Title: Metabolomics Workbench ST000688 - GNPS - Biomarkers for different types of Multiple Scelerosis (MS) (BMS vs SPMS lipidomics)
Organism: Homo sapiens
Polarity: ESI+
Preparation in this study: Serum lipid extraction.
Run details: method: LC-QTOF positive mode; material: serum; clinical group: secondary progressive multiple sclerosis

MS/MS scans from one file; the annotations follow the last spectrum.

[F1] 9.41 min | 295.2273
67.0559:61 69.0709:32 71.0863:33 79.0543:50[C6H7+] 81.0340:49[C5H5O+] 81.0701:51[C6H9+] 91.0543:36 93.0700:53[C7H9+] 95.0499:34 95.0853:38 99.0805:38 107.0860:40 119.0863:35 121.1007:49[C9H13+ (C9H18O3 lost)] 133.0999:56[C10H13+ (C8H18O3 lost)] 135.1155:67[C10H15+ (C8H16O3 lost)] 147.1160:35 149.1313:34 151.1107:147[C10H15O+ (C8H16O2 lost)] 161.1306:62 163.1112:34 171.1161:33 179.1421:287[C12H19O+ (C6H12O2 lost)] 231.2100:40[C17H27+ (CH2O2 + H2O lost)] 241.1933:36 259.2047:61[C18H27O+ (2 H2O lost)] 277.2155:999[C18H29O2+ (H2O lost)] 295.2260:315[precursor]
[F2] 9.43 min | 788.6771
184.0722:102 185.0743:13 261.2196:12[C18H29O+] 285.2420:5 337.2719:13[C21H37O3+] 339.2874:6 467.4076:6 489.3930:88[C31H53O4+] 491.4092:131[C31H55O4+] 493.4243:72[C31H57O4+] 495.4437:6 515.4080:27[C33H55O4+] 517.4243:46[C33H57O4+] 519.4390:16[C33H59O4+] 521.4562:8[C33H61O4+] 543.4409:43[C35H59O4+] 545.4556:67[C35H61O4+] 547.4724:94[C35H63O4+] 571.4719:31[C37H63O4+] 573.4875:79[C37H65O4+] 575.5015:23[C37H67O4+] 599.5040:33[C39H67O4+ (C10H23NO2 lost)] 599.5696:7 601.5183:157[C39H69O4+ (C10H21NO2 lost)] 753.6368:14[C49H85O5+ (H2O + NH3 lost)] 771.6508:57[C49H87O6+ (NH3 lost)] 786.1415:7 788.6759:999[precursor]
[F3] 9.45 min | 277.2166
57.0709:36 79.0557:39 81.0351:40 81.0720:30 91.0539:32[C7H7+ (C11H22O2 lost)] 93.0704:37[C7H9+ (C11H20O2 lost)] 98.9768:88 107.0845:69[C8H11+ (C10H18O2 lost)] 109.1033:23 119.0832:48 121.1009:46[C9H13+ (C9H16O2 lost)] 129.0710:25 133.0987:29 135.1159:85[C10H15+ (C8H14O2 lost)] 143.0849:46[C11H11+ (C7H18O2 lost)] 143.1601:27 149.0950:27[C10H13O+ (C8H16O lost)] 149.1328:44[C11H17+ (C7H12O2 lost)] 151.1108:27[C10H15O+ (C8H14O lost)] 156.9306:38 157.0169:133 158.0203:49 179.1021:26 216.9392:41 217.1440:49 235.1675:487[C15H23O2+ (C3H6 lost)] 241.1952:34[C18H25+ (2 H2O lost)] 277.2148:999[precursor]
[F4] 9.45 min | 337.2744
59.0612:100 67.0548:76[C5H7+] 81.0707:101[C6H9+] 95.0854:66[C7H11+] 99.0855:44 121.1008:42[C9H13+] 123.1159:38 129.0719:31 131.0855:31 135.1165:113[C10H15+] 137.0976:40 147.1146:33 149.1305:65 151.1129:106 161.1323:64[C12H17+ (C9H20O3 lost)] 165.0876:44 165.1257:85 171.1014:31 171.1138:45 179.1421:214[C12H19O+ (C9H18O2 lost)] 217.1971:41 221.1522:51[C14H21O2+ (C7H16O lost)] 235.1681:32 259.2039:39 277.2146:980[C18H29O2+ (C3H8O lost)] 295.2257:74[C18H31O3+ (C3H6 lost)] 295.2391:35 337.2716:999[precursor]
[F5] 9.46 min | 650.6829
184.0741:8 264.2673:17[C18H34N+] 268.2993:121[C18H38N+] 282.3132:135[C19H40N+] 286.3125:23 296.3276:62 300.3221:14 354.3674:22 368.3880:37[C24H50NO+] 382.4043:42[C25H52NO+] 563.4071:38 615.5042:20 618.6269:20 632.6370:22 632.6688:351[C43H86NO+ (H2O lost)] 633.6519:65[C43H85O2+ (NH3 lost)] 650.6822:999[precursor]

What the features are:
F1 (295.2273): Composition C18H31O3+; not identified further.
F2 (788.6771): triacylglycerol; TG 46:4; C49H86O6; [M+NH4]+.
F3 (277.2166): Composition C18H29O2+; not identified further.
F4 (337.2744): Composition C21H37O3+; not identified further.
F5 (650.6829): Likely formula C43H87NO2 ([M+H]+, ion C43H88NO2+). Likely class: Sphingolipids.
Chance of each structure for C43H87NO2 [M+H]+: 0.08 CCCCCCCCCCCCCCCCCCCCCCCC(=O)NC(CC)C(O)CCCCCCCCCCCCCCC (in silico); 0.07 CCCCCCCCCCCCCCCCCCCCCCCC(=O)NC(C)C(O)CCCCCCCCCCCCCCCC (in silico); 0.85 not listed
